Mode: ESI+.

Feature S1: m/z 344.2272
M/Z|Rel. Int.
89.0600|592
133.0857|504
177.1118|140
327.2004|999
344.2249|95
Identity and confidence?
Best structure, with high confidence: heptaethylene glycol, OCCOCCOCCOCCOCCOCCOCCO (C14H30O8, [M+NH4]+). Eluted at 969 s.
Ranked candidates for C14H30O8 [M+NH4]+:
- heptaethylene glycol, OCCOCCOCCOCCOCCOCCOCCO: 94%
- not listed: 6%
Peak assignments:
- 89.0600 C4H9O2+ (piece *CCOCCO)
- 133.0857 C6H13O3+ (piece *CCOCCOCCO)
- 177.1118 C8H17O4+ (piece *CCOCCOCCOCCO)
- 327.2004 C14H31O8+ (NH3 lost)
- 344.2249 precursor

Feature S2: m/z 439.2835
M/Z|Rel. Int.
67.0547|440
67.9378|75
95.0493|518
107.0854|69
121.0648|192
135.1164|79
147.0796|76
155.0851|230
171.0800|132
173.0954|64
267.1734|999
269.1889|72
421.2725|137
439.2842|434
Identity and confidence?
Composition C28H39O4+; not identified further. Class: Steroids and steroid derivatives. Eluted at 971 s.
Peak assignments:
- 67.0547 C5H7+
- 95.0493 C6H7O+
- 107.0854 C8H11+
- 121.0648 C8H9O+
- 135.1164 C10H15+
- 147.0796 C10H11O+
- 155.0851 C12H11+
- 171.0800 C12H11O+
- 173.0954 C12H13O+
- 267.1734 C19H23O+ (C9H16O3 lost)
- 269.1889 C19H25O+ (C9H14O3 lost)
- 421.2725 C28H37O3+ (H2O lost)
- 439.2842 precursor

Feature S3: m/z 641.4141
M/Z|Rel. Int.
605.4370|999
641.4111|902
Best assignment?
Unassigned. Eluted at 979 s.

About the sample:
Source: Solanum caavurana
Instrument: Q Exactive Plus
Preparation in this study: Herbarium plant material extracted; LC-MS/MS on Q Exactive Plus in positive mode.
Method: positive mode, Q Exactive Plus
Material: herbarium plant specimen
Title: RFA Herbarium Solanum samples 2018
Repository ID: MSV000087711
